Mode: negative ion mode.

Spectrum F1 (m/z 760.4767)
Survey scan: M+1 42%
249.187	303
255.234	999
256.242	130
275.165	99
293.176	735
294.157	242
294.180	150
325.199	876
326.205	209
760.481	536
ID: C39H71NO11P-; most likely C39H72NO11P as [M-H]-. No structure assigned. (p = 0.94). Eluted at 167 s. CE 20.

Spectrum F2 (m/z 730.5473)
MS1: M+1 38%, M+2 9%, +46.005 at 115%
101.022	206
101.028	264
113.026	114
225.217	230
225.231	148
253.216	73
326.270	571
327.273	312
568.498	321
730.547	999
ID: C40H76NO10-; most likely C40H77NO10 as [M-H]-. No structure assigned. (p = 0.91). Eluted at 221 s. CE 20.

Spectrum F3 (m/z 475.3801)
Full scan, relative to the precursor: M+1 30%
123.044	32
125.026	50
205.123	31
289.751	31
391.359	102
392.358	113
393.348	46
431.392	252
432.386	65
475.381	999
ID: Ion formula probably C30H51O4-. (p = 0.90). Eluted at 276 s. CE 20.

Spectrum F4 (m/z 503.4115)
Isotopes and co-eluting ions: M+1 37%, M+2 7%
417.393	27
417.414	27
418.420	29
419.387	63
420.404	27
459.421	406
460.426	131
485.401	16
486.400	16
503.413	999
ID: C32H55O4-; most likely C32H56O4 as [M-H]-. No structure assigned. Likely class: Organooxygen compounds. (p = 0.96). Eluted at 304 s. CE 20.
Possible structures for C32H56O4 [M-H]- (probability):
1-(2,4,6-trihydroxyphenyl)hexacosan-1-one, CCCCCCCCCCCCCCCCCCCCCCCCCC(=O)c1c(O)cc(O)cc1O, p=46%
something else, p=54%

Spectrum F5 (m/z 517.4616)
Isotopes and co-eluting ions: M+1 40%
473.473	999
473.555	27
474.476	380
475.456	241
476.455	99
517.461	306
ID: C34H61O3-; most likely C34H62O3 as [M-H]-. No structure assigned. Likely class: Pyrans. (p = 0.99). Eluted at 362 s. CE 20.
Possible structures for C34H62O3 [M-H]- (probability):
CCCCCCCCCCCCCCCCCCCCCCCCCCCCCc1cc(O)cc(=O)o1 (in silico), p=13%
CCCCCCCCCCCCCCCCCCCCCCCCCCC(C)Cc1cc(O)cc(=O)o1 (in silico), p=3%
something else, p=84%

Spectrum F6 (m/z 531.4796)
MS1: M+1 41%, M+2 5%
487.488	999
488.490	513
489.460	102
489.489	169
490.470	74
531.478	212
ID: C35H63O3-; most likely C35H64O3 as [M-H]-. No structure assigned. (p = 0.95). Eluted at 378 s. CE 20.
Possible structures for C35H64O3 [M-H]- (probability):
CCCCCCCCCCCCCCCCCCCCCCCCCCCCCCc1cc(O)cc(=O)o1 (in silico), p=14%
something else, p=86%

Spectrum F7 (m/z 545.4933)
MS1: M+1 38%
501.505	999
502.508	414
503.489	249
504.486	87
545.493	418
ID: C36H65O3-; most likely C36H66O3 as [M-H]-. No structure assigned. Likely class: Pyrans. (p = 0.98). Eluted at 394 s. CE 20.
Possible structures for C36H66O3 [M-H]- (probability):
CCCCCCCCCCCCCCCCCCCCCCCCCCCCCCCc1cc(O)cc(=O)o1 (in silico), p=12%
something else, p=88%

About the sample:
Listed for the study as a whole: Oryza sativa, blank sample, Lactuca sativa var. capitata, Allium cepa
Acquired on: Waters Xevo G2 Q-Tof
Run details: organism: Glebionis coronaria; growth med: soil (promix and vermiculite); tissue: leaf, stem
Dataset: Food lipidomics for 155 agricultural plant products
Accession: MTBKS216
